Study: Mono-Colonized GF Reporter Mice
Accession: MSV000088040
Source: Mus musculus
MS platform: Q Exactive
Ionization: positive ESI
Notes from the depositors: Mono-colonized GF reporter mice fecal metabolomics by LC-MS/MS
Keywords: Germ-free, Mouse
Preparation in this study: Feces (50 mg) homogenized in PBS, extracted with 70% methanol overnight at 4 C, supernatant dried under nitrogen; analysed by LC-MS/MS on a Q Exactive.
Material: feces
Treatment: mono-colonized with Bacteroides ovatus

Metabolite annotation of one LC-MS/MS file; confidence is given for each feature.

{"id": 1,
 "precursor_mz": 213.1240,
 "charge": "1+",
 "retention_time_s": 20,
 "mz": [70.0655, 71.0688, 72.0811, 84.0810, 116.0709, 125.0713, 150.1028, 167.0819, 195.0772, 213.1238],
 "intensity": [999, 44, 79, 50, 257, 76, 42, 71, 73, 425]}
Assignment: Composition C10H17N2O3+; not identified further. Confidence 1.00.
Peak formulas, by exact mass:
  70.0655 C4H8N+ (C6H9NO3 lost)
  72.0811 C4H10N+ (C6H7NO3 lost)
  84.0810 C5H10N+ (C5H7NO3 lost)
  116.0709 C5H10NO2+ (C5H7NO lost)
  125.0713 C6H9N2O+ (C4H8O2 lost)
  167.0819 C8H11N2O2+ (C2H6O lost)
  213.1238 C10H17N2O3+ precursor

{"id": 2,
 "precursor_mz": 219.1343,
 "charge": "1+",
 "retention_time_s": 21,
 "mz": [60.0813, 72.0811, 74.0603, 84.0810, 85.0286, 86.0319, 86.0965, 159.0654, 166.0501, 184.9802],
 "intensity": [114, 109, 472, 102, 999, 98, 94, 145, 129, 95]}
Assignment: C9H19N2O4+; most likely C9H18N2O4 as [M+H]+. No structure assigned. Confidence 0.82.
Peak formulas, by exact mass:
  60.0813 C3H10N+ (C6H9NO4 lost)
  72.0811 C4H10N+ (C5H9NO4 lost)
  74.0603 C3H8NO+ (C6H11NO3 lost)
  84.0810 C5H10N+ (C4H9NO4 lost)
  85.0286 C4H5O2+ (C5H14N2O2 lost)
  86.0965 C5H12N+ (C4H7NO4 lost)
  159.0654 C7H11O4+ (C2H8N2 lost)

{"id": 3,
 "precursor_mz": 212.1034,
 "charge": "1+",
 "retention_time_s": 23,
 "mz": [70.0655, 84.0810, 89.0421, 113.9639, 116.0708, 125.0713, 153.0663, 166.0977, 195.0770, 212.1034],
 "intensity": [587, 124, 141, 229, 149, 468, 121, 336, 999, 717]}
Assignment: Composition C9H14N3O3+; not identified further. Confidence 1.00.
Peak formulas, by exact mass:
  70.0655 C4H8N+ (C5H6N2O3 lost)
  84.0810 C5H10N+ (C4H4N2O3 lost)
  116.0708 C5H10NO2+ (C4H4N2O lost)
  125.0713 C6H9N2O+ (C3H5NO2 lost)
  153.0663 C7H9N2O2+ (C2H5NO lost)
  166.0977 C8H12N3O+ (CH2O2 lost)
  195.0770 C9H11N2O3+ (NH3 lost)
  212.1034 C9H14N3O3+ precursor

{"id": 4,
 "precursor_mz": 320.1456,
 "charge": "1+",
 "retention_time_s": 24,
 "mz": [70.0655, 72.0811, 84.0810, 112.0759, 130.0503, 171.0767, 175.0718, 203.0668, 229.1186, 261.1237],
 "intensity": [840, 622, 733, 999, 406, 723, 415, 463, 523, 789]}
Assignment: C12H22N3O7+; most likely C12H21N3O7 as [M+H]+. No structure assigned. Confidence 0.94.
Peak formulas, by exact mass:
  70.0655 C4H8N+
  72.0811 C4H10N+
  84.0810 C5H10N+
  112.0759 C6H10NO+
  130.0503 C5H8NO3+ (C7H14N2O4 lost)
  171.0767 C7H11N2O3+ (C5H11NO4 lost)
  175.0718 C6H11N2O4+ (C6H11NO3 lost)
  203.0668 C7H11N2O5+ (C5H11NO2 lost)
  229.1186 C10H17N2O4+ (C2H5NO3 lost)

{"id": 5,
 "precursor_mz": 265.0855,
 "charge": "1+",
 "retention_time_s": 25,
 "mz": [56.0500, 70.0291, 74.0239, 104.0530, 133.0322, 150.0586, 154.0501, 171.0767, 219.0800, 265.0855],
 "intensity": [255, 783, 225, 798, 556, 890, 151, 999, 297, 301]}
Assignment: Composition C9H17N2O5S+; not identified further. Confidence 1.00.
Peak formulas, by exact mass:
  56.0500 C3H6N+
  70.0291 C3H4NO+ (C6H13NO4S lost)
  74.0239 C2H4NO2+ (C7H13NO3S lost)
  104.0530 C4H10NS+ (C5H7NO5 lost)
  133.0322 C5H9O2S+ (C4H8N2O3 lost)
  150.0586 C5H12NO2S+ (C4H5NO3 lost)
  154.0501 C7H8NO3+ (C2H9NO2S lost)
  171.0767 C7H11N2O3+ (C2H6O2S lost)
  219.0800 C8H15N2O3S+ (CH2O2 lost)
  265.0855 C9H17N2O5S+ precursor

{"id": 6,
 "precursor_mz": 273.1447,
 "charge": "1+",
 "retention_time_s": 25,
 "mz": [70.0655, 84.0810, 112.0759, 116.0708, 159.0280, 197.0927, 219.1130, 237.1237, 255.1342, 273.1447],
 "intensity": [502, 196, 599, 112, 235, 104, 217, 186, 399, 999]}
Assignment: C12H21N2O5+; most likely C12H20N2O5 as [M+H]+. No structure assigned. Confidence 0.96.
Peak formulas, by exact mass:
  70.0655 C4H8N+
  84.0810 C5H10N+ (C7H11NO5 lost)
  112.0759 C6H10NO+ (C6H11NO4 lost)
  116.0708 C5H10NO2+ (C7H11NO3 lost)
  197.0927 C9H13N2O3+ (C3H8O2 lost)
  219.1130 C12H15N2O2+ (3 H2O lost)
  237.1237 C12H17N2O3+ (2 H2O lost)
  255.1342 C12H19N2O4+ (H2O lost)
  273.1447 C12H21N2O5+ precursor
Structure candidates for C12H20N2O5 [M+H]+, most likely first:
  4-[5-(3,4-dihydroxybutyl)pyrazin-2-yl]butane-1,2,3-triol, OCC(O)CCc1cnc(CC(O)C(O)CO)cn1, p=0.06
  1-[6-(4-hydroxybutyl)pyrazin-2-yl]butane-1,2,3,4-tetrol, OCCCCc1cncc(C(O)C(O)C(O)CO)n1, p=0.05
  not listed, p=0.89

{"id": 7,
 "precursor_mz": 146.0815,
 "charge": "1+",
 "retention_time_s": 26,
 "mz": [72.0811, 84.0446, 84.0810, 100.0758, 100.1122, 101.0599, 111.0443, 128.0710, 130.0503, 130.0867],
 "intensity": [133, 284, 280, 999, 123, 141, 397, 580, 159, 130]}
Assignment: Composition C6H12NO3+; not identified further. Confidence 1.00.
Peak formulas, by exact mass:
  72.0811 C4H10N+ (C2H2O3 lost)
  84.0446 C4H6NO+ (C2H6O2 lost)
  84.0810 C5H10N+ (CH2O3 lost)
  100.0758 C5H10NO+ (CH2O2 lost)
  101.0599 C5H9O2+ (CH3NO lost)
  111.0443 C6H7O2+ (H2O + NH3 lost)
  128.0710 C6H10NO2+ (H2O lost)
  130.0503 C5H8NO3+ (CH4 lost)

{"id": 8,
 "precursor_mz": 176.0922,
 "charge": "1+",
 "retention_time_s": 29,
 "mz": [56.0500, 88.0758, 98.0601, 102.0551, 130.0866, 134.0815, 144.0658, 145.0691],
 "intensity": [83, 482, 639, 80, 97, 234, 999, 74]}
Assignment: C7H14NO4+; most likely C7H13NO4 as [M+H]+. No structure assigned. Confidence 1.00.
Peak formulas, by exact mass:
  56.0500 C3H6N+ (C4H8O4 lost)
  88.0758 C4H10NO+ (C3H4O3 lost)
  98.0601 C5H8NO+ (C2H6O3 lost)
  102.0551 C4H8NO2+ (C3H6O2 lost)
  130.0866 C6H12NO2+ (CH2O2 lost)
  134.0815 C5H12NO3+ (C2H2O lost)
  144.0658 C6H10NO3+ (CH4O lost)
Structure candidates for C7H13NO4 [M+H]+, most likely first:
  2-acetamido-4-methoxybutanoic acid, COCCC(NC(C)=O)C(=O)O, p=0.48
  not listed, p=0.52

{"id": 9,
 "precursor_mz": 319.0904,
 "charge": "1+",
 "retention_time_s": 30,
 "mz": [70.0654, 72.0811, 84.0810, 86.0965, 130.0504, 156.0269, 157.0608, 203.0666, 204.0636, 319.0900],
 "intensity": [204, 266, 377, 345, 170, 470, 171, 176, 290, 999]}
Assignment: C13H16N2NaO6+; most likely C13H16N2O6 as [M+Na]+. No structure assigned. Confidence 0.98.
Peak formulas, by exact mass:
  70.0654 C4H8N+
  72.0811 C4H10N+
  84.0810 C5H10N+
  86.0965 C5H12N+
  130.0504 C5H8NO3+ (C8H8NNaO3 lost)
  156.0269 C4H7NNaO4+ (C9H9NO2 lost)
  157.0608 C6H9N2O3+ (C7H7NaO3 lost)
  203.0666 C7H11N2O5+ (C6H5NaO lost)
  204.0636 C9H11NNaO3+ (C4H5NO3 lost)
  319.0900 C13H16N2NaO6+ precursor
Structure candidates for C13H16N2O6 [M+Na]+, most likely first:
  Aspartyltyrosine, NC(CC(=O)O)C(=O)NC(Cc1ccc(O)cc1)C(=O)O, p=0.07
  NC(CC(=O)NC(Cc1ccc(O)cc1)C(=O)O)C(=O)O, p=0.06
  not listed, p=0.87

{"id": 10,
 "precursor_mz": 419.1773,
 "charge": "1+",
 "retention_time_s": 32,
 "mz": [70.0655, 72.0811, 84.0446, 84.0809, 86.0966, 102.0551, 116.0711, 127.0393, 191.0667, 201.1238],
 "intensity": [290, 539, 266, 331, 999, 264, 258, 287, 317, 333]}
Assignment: C16H27N4O9+; most likely C16H26N4O9 as [M+H]+. No structure assigned. Confidence 0.95.
Peak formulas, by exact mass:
  70.0655 C4H8N+
  72.0811 C4H10N+
  84.0446 C4H6NO+
  84.0809 C5H10N+
  86.0966 C5H12N+
  102.0551 C4H8NO2+
  116.0711 C5H10NO2+
  127.0393 C6H7O3+
  191.0667 C6H11N2O5+
  201.1238 C9H17N2O3+

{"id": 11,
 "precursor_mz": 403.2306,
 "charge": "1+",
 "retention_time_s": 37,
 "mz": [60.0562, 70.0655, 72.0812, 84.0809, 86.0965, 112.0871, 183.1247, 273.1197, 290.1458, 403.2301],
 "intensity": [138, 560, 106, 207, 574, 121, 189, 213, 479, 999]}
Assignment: C16H31N6O6+; most likely C16H30N6O6 as [M+H]+. No structure assigned. Confidence 0.95.
Peak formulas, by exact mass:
  70.0655 C4H8N+
  72.0812 C4H10N+
  84.0809 C5H10N+
  86.0965 C5H12N+
  112.0871 C5H10N3+
  183.1247 C8H15N4O+
  273.1197 C10H17N4O5+ (C6H14N2O lost)
  290.1458 C10H20N5O5+ (C6H11NO lost)
  403.2301 C16H31N6O6+ precursor

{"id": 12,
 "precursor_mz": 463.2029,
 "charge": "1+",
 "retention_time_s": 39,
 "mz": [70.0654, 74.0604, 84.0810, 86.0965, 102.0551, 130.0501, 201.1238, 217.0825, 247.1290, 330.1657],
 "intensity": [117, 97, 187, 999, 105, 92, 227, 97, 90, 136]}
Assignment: C18H31N4O10+; most likely C18H30N4O10 as [M+H]+. No structure assigned. Confidence 0.94.
Peak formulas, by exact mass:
  70.0654 C4H8N+
  74.0604 C3H8NO+
  84.0810 C5H10N+
  86.0965 C5H12N+
  102.0551 C4H8NO2+
  130.0501 C5H8NO3+
  201.1238 C9H17N2O3+
  217.0825 C8H13N2O5+
  247.1290 C10H19N2O5+
  330.1657 C14H24N3O6+ (C4H7NO4 lost)
Structure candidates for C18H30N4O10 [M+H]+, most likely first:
  Asp-Leu-Thr-Asp, CC(C)CC(NC(=O)C(N)CC(=O)O)C(=O)NC(C(=O)NC(CC(=O)O)C(=O)O)C(C)O, p=0.12
  CC(C)CC(N)C(=O)NC(CC(=O)O)C(=O)NC(C(=O)NC(CC(=O)O)C(=O)O)C(C)O (in silico), p=0.09
  not listed, p=0.79

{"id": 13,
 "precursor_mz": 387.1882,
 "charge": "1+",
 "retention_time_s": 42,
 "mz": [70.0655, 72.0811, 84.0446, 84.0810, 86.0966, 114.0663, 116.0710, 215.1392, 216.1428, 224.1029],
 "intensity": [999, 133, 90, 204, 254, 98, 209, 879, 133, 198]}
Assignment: C16H27N4O7+; most likely C16H26N4O7 as [M+H]+. No structure assigned. Confidence 0.96.
Peak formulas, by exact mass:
  70.0655 C4H8N+
  72.0811 C4H10N+
  84.0446 C4H6NO+
  84.0810 C5H10N+
  86.0966 C5H12N+
  114.0663 C4H8N3O+
  116.0710 C5H10NO2+
  215.1392 C10H19N2O3+ (C6H8N2O4 lost)
  224.1029 C10H14N3O3+ (C6H13NO4 lost)
Structure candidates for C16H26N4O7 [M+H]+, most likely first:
  CC(C)C(NC(=O)C1CCCN1C(=O)CNC(=O)C(N)CC(=O)O)C(=O)O (in silico), p=0.19
  not listed, p=0.81

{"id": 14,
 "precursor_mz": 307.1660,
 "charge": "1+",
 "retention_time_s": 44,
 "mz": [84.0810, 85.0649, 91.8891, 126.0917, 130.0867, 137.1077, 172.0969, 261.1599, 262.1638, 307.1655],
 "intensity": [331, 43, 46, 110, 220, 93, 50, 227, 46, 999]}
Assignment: Composition C16H23N2O4+; not identified further. Confidence 0.99.
Peak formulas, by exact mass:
  84.0810 C5H10N+
  85.0649 C5H9O+
  126.0917 C7H12NO+ (C9H11NO3 lost)
  130.0867 C6H12NO2+ (C10H11NO2 lost)
  137.1077 C8H13N2+ (C8H10O4 lost)
  172.0969 C8H14NO3+ (C8H9NO lost)
  261.1599 C15H21N2O2+ (CH2O2 lost)
  307.1655 C16H23N2O4+ precursor

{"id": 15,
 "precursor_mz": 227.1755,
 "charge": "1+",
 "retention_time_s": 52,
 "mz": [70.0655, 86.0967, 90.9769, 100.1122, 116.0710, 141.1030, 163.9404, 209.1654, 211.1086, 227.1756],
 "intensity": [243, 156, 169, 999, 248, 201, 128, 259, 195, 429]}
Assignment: Composition C12H23N2O2+; not identified further. Confidence 0.99.
Peak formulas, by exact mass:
  70.0655 C4H8N+ (C8H15NO2 lost)
  86.0967 C5H12N+ (C7H11NO2 lost)
  100.1122 C6H14N+ (C6H9NO2 lost)
  116.0710 C5H10NO2+ (C7H13N lost)
  141.1030 C7H13N2O+ (C5H10O lost)
  209.1654 C12H21N2O+ (H2O lost)
  227.1756 C12H23N2O2+ precursor

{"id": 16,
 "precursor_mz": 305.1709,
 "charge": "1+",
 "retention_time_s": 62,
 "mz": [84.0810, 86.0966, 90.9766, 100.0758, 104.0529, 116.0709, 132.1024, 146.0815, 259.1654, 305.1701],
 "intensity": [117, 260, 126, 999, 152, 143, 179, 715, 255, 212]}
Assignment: C13H25N2O6+; most likely C13H24N2O6 as [M+H]+. No structure assigned. Confidence 0.97.
Peak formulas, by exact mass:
  84.0810 C5H10N+
  86.0966 C5H12N+
  100.0758 C5H10NO+
  116.0709 C5H10NO2+ (C8H15NO4 lost)
  132.1024 C6H14NO2+ (C7H11NO4 lost)
  146.0815 C6H12NO3+ (C7H13NO3 lost)
  259.1654 C12H23N2O4+ (CH2O2 lost)
  305.1701 C13H25N2O6+ precursor

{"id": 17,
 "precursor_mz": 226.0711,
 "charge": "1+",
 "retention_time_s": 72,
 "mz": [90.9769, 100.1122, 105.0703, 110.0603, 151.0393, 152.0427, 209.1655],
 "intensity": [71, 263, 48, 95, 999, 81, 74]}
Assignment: Composition C10H12NO5+; not identified further. Class: Carboxylic acids and derivatives. Confidence 0.99.
Peak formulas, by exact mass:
  105.0703 C8H9+ (C2H3NO5 lost)
  110.0603 C6H8NO+ (C4H4O4 lost)
  151.0393 C8H7O3+ (C2H5NO2 lost)

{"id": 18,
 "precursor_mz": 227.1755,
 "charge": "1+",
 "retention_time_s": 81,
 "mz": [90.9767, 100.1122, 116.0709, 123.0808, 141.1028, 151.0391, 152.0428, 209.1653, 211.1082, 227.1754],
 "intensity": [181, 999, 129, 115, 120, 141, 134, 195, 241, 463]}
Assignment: Composition C12H23N2O2+; not identified further. Confidence 0.98.
Peak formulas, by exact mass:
  100.1122 C6H14N+ (C6H9NO2 lost)
  116.0709 C5H10NO2+ (C7H13N lost)
  123.0808 C8H11O+ (C4H12N2O lost)
  141.1028 C7H13N2O+ (C5H10O lost)
  209.1653 C12H21N2O+ (H2O lost)
  227.1754 C12H23N2O2+ precursor

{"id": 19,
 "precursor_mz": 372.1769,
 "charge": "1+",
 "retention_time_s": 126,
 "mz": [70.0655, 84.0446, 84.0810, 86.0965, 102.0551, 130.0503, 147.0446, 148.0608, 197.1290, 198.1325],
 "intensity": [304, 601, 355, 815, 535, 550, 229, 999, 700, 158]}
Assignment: C16H26N3O7+; most likely C16H25N3O7 as [M+H]+. No structure assigned. Confidence 0.91.
Peak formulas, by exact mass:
  70.0655 C4H8N+
  84.0446 C4H6NO+
  84.0810 C5H10N+
  86.0965 C5H12N+
  102.0551 C4H8NO2+
  130.0503 C5H8NO3+
  147.0446 C9H7O2+
  148.0608 C5H10NO4+
  197.1290 C10H17N2O2+ (C6H9NO5 lost)
Structure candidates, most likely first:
  CC(C)CC(NC(=O)C1CCC(=O)N1)C(=O)NC(CCC(=O)O)C(=O)O as [M+H]+ (in silico), p=0.15
  Glu-Leu-Glu, CC(C)CC(NC(=O)C(N)CCC(=O)O)C(=O)NC(CCC(=O)O)C(=O)O as [M+H-H2O]+, p=0.10
  not listed, p=0.75

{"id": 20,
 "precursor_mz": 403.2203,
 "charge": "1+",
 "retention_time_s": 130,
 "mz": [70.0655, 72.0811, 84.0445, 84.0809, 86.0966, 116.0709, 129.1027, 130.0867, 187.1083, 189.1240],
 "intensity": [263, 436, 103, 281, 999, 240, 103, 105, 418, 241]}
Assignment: C17H31N4O7+; most likely C17H30N4O7 as [M+H]+. No structure assigned. Confidence 0.97.
Peak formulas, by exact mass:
  70.0655 C4H8N+
  72.0811 C4H10N+
  84.0445 C4H6NO+
  84.0809 C5H10N+
  86.0966 C5H12N+
  116.0709 C5H10NO2+
  129.1027 C6H13N2O+
  130.0867 C6H12NO2+
  187.1083 C8H15N2O3+
  189.1240 C8H17N2O3+

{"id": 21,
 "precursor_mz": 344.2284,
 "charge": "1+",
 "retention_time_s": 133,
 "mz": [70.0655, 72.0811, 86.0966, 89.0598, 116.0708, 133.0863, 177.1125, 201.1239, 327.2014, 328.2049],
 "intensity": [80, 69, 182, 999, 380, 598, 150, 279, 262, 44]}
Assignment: Composition C14H34NO8+; not identified further. Confidence 1.00.
Peak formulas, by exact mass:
  89.0598 C4H9O2+
  133.0863 C6H13O3+
  177.1125 C8H17O4+ (C6H17NO4 lost)
  327.2014 C14H31O8+ (NH3 lost)

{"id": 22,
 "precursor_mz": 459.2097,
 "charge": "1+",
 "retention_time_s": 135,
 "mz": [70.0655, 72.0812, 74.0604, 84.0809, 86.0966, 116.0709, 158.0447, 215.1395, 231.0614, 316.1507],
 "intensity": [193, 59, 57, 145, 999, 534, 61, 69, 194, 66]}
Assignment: C19H31N4O9+; most likely C19H30N4O9 as [M+H]+. No structure assigned. Class: Polypeptides. Confidence 0.95.
Peak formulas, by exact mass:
  70.0655 C4H8N+
  72.0812 C4H10N+
  74.0604 C3H8NO+
  84.0809 C5H10N+
  86.0966 C5H12N+
  116.0709 C5H10NO2+
  158.0447 C6H8NO4+
  215.1395 C10H19N2O3+
  231.0614 C8H11N2O6+
  316.1507 C13H22N3O6+ (C6H9NO3 lost)
Structure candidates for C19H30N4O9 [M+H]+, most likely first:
  CC(C)CC(NC(=O)C(CC(=O)O)NC(=O)C(N)CC(=O)O)C(=O)N1CCCC1C(=O)O (in silico), p=0.05
  CCC(C)C(NC(=O)C(CC(=O)O)NC(=O)C(N)CC(=O)O)C(=O)N1CCCC1C(=O)O (in silico), p=0.05
  not listed, p=0.90

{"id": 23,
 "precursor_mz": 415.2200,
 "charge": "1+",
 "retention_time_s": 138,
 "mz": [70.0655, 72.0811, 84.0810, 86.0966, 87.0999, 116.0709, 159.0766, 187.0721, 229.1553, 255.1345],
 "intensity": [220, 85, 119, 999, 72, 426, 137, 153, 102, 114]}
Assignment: C18H31N4O7+; most likely C18H30N4O7 as [M+H]+. No structure assigned. Confidence 0.97.
Peak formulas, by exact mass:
  70.0655 C4H8N+
  72.0811 C4H10N+
  84.0810 C5H10N+
  86.0966 C5H12N+
  116.0709 C5H10NO2+
  159.0766 C6H11N2O3+
  187.0721 C7H11N2O4+
  229.1553 C11H21N2O3+ (C7H10N2O4 lost)
  255.1345 C12H19N2O4+ (C6H12N2O3 lost)

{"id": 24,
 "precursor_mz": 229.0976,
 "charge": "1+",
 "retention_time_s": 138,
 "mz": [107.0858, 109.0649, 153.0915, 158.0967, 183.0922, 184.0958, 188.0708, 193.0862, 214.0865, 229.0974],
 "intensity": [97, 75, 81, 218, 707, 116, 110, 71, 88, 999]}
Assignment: Composition C13H13N2O2+; not identified further. Confidence 1.00.
Peak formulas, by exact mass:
  109.0649 C7H9O+ (C6H4N2O lost)
  158.0967 C11H12N+ (C2HNO2 lost)
  183.0922 C12H11N2+ (CH2O2 lost)
  188.0708 C11H10NO2+ (C2H3N lost)
  229.0974 C13H13N2O2+ precursor

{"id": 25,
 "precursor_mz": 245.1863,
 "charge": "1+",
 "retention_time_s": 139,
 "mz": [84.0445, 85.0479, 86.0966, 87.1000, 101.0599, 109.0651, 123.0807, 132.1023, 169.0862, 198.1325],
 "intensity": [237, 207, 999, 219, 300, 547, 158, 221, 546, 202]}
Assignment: Composition C12H25N2O3+; not identified further. Possibly formed in the source. Confidence 1.00.
Peak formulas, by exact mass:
  84.0445 C4H6NO+ (C8H19NO2 lost)
  86.0966 C5H12N+ (C7H13NO3 lost)
  101.0599 C5H9O2+ (C7H16N2O lost)
  109.0651 C7H9O+ (C5H16N2O2 lost)
  123.0807 C8H11O+ (C4H14N2O2 lost)
  132.1023 C6H14NO2+ (C6H11NO lost)

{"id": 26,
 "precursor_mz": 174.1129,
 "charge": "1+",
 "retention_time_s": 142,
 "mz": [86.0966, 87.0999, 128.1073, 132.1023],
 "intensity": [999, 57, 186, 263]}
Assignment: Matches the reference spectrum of N-acetyl-l-leucine. Formula C8H15NO3, ion [M+H]+, structure CC(=O)NC(CC(C)C)C(=O)O. Regioisomers cannot be ruled out by MS2.
Peak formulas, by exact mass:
  86.0966 C5H12N+ (C3H4O3 lost)
  128.1073 C7H14NO+ (CH2O2 lost)
  132.1023 C6H14NO2+ (C2H2O lost)

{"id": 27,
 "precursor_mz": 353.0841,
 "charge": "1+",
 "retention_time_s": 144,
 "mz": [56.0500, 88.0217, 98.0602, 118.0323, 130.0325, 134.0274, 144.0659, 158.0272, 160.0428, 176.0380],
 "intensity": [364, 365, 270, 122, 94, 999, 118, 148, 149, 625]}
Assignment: C12H21N2O6S2+; most likely C12H20N2O6S2 as [M+H]+. No structure assigned. Class: Carboxylic acids and derivatives. Confidence 1.00.
Peak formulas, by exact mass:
  56.0500 C3H6N+
  88.0217 C3H6NS+
  98.0602 C5H8NO+
  118.0323 C4H8NOS+
  130.0325 C5H8NOS+
  134.0274 C4H8NO2S+
  144.0659 C6H10NO3+
  158.0272 C6H8NO2S+ (C6H13NO4S lost)
  160.0428 C6H10NO2S+ (C6H11NO4S lost)
  176.0380 C6H10NO3S+ (C6H11NO3S lost)
Structure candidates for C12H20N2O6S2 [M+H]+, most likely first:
  CC(=O)NC(CCSSCCC(NC(C)=O)C(=O)O)C(=O)O, p=0.48
  not listed, p=0.52

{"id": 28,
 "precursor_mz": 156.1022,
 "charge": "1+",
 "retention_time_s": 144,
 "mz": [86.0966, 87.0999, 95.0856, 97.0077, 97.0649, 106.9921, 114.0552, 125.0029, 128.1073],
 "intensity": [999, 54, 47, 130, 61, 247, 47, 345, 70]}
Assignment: Composition C8H14NO2+; not identified further. Confidence 1.00.
Peak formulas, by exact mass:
  86.0966 C5H12N+ (C3H2O2 lost)
  95.0856 C7H11+ (CH3NO2 lost)
  97.0649 C6H9O+ (C2H5NO lost)
  114.0552 C5H8NO2+ (C3H6 lost)
  128.1073 C7H14NO+ (CO lost)
Structure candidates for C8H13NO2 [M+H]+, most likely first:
  4-butyl-2-methyl-4H-1,3-oxazol-5-one, CCCCC1N=C(C)OC1=O, p=0.06
  2-methyl-4-(2-methylpropyl)-4H-1,3-oxazol-5-one, CC1=NC(CC(C)C)C(=O)O1, p=0.04
  not listed, p=0.90

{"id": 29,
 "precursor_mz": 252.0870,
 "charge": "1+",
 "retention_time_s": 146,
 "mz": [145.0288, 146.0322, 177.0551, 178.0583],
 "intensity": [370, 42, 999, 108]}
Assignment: Composition C12H14NO5+; not identified further. Confidence 0.99.
Peak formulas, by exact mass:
  145.0288 C9H5O2+ (C3H9NO3 lost)
  177.0551 C10H9O3+ (C2H5NO2 lost)

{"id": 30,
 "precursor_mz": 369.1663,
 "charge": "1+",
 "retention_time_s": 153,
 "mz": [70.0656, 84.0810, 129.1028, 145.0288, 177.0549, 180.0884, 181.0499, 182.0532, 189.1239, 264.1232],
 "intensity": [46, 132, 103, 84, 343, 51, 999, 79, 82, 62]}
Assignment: C17H25N2O7+; most likely C17H24N2O7 as [M+H]+. No structure assigned. Class: Carboxylic acids and derivatives. Confidence 0.96.
Peak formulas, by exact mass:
  70.0656 C4H8N+
  84.0810 C5H10N+
  129.1028 C6H13N2O+
  145.0288 C9H5O2+
  177.0549 C10H9O3+ (C7H16N2O4 lost)
  181.0499 C9H9O4+ (C8H16N2O3 lost)
  189.1239 C8H17N2O3+ (C9H8O4 lost)
  264.1232 C14H18NO4+ (C3H7NO3 lost)
Structure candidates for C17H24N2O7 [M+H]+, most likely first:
  COc1cc(C(=O)NCCCCC(NC(C)=O)C(=O)O)cc(OC)c1O (in silico), p=0.21
  not listed, p=0.79

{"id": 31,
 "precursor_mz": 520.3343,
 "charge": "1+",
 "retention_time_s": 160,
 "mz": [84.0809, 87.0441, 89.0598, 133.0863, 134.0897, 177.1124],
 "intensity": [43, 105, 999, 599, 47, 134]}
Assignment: Neutral formula C22H46O12 ([M+NH4]+); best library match undecaethylene glycol, SMILES OCCOCCOCCOCCOCCOCCOCCOCCOCCOCCOCCO.
Peak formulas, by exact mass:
  87.0441 C4H7O2+
  89.0598 C4H9O2+ (piece *CCOCCO)
  133.0863 C6H13O3+ (piece *CCOCCOCCO)
  177.1124 C8H17O4+ (piece *CCOCCOCCOCCO)

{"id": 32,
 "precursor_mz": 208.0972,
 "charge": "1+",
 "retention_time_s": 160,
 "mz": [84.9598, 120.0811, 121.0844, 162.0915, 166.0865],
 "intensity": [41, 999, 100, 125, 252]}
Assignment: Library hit: N-acetylphenylalanine; C11H13NO3; [M+H]+; C(C)(=O)NC(Cc1ccccc1)C(=O)O.
Peak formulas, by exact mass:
  120.0811 C8H10N+ phenylalanine immonium
  162.0915 C10H12NO+ (CH2O2 lost)
  166.0865 C9H12NO2+ (C2H2O lost)

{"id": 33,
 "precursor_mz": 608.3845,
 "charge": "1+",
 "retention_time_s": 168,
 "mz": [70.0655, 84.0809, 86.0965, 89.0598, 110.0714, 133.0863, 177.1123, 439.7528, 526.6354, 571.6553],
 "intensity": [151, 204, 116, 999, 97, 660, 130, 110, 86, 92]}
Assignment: Composition C26H58NO14+; not identified further. Confidence 1.00.
Peak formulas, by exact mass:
  89.0598 C4H9O2+
  133.0863 C6H13O3+
  177.1123 C8H17O4+

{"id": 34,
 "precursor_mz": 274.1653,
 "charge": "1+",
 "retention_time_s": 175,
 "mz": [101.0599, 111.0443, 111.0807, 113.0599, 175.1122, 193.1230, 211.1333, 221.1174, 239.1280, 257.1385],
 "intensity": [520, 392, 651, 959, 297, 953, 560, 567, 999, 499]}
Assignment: Composition C13H24NO5+; not identified further. Confidence 1.00.
Peak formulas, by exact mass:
  101.0599 C5H9O2+ (C8H15NO3 lost)
  111.0443 C6H7O2+ (C7H17NO3 lost)
  111.0807 C7H11O+ (C6H13NO4 lost)
  113.0599 C6H9O2+ (C7H15NO3 lost)
  175.1122 C12H15O+ (CH9NO4 lost)
  193.1230 C12H17O2+ (CH7NO3 lost)
  211.1333 C12H19O3+ (CH5NO2 lost)
  221.1174 C13H17O3+ (2 H2O + NH3 lost)
  239.1280 C13H19O4+ (H2O + NH3 lost)
  257.1385 C13H21O5+ (NH3 lost)

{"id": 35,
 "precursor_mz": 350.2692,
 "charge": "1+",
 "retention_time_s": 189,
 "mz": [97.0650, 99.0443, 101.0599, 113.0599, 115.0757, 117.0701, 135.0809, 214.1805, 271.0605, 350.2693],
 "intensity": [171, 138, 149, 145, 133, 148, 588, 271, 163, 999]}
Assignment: Composition C21H36NO3+; not identified further. Confidence 0.90.
Peak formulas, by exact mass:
  97.0650 C6H9O+
  99.0443 C5H7O2+
  101.0599 C5H9O2+
  113.0599 C6H9O2+
  115.0757 C6H11O2+
  117.0701 C9H9+
  135.0809 C9H11O+
  214.1805 C12H24NO2+ (C9H12O lost)
  350.2693 C21H36NO3+ precursor

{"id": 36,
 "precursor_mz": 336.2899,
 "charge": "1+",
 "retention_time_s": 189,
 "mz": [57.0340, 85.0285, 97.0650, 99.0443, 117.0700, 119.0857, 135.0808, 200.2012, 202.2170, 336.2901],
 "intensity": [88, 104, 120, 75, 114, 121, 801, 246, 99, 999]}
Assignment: Composition C21H38NO2+; not identified further. Confidence 0.93.
Peak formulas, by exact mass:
  57.0340 C3H5O+
  85.0285 C4H5O2+
  97.0650 C6H9O+
  99.0443 C5H7O2+
  117.0700 C9H9+
  119.0857 C9H11+
  135.0808 C9H11O+
  200.2012 C12H26NO+ (C9H12O lost)
  202.2170 C12H28NO+ (C9H10O lost)
  336.2901 C21H38NO2+ precursor

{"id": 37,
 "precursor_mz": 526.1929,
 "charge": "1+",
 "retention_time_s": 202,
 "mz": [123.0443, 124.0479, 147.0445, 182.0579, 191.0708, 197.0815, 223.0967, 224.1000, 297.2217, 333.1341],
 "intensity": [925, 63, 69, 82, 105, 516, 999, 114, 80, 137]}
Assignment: C24H32NO12+; most likely C24H28O12 as [M+NH4]+. No structure assigned. Confidence 0.93.
Peak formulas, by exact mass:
  123.0443 C7H7O2+
  147.0445 C9H7O2+
  191.0708 C11H11O3+
  197.0815 C10H13O4+
  223.0967 C12H15O4+
  297.2217 C21H29O+
  333.1341 C18H21O6+ (C6H11NO6 lost)

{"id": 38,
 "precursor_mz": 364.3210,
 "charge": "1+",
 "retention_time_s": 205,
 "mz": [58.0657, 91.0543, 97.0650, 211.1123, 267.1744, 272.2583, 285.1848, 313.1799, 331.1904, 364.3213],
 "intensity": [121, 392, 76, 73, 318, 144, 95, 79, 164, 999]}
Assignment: Composition C23H42NO2+; not identified further. Confidence 0.96.
Peak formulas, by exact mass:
  58.0657 C3H8N+
  91.0543 C7H7+
  97.0650 C6H9O+
  272.2583 C16H34NO2+ (C7H8 lost)
  364.3213 C23H42NO2+ precursor
Structure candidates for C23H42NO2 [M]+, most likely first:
  benzoxonium chloride, CCCCCCCCCCCC[N+](CCO)(CCO)Cc1ccccc1, p=0.06
  C[N+](C)(CCCCCCCCCCCCC(O)CO)Cc1ccccc1 (in silico), p=0.06
  not listed, p=0.88
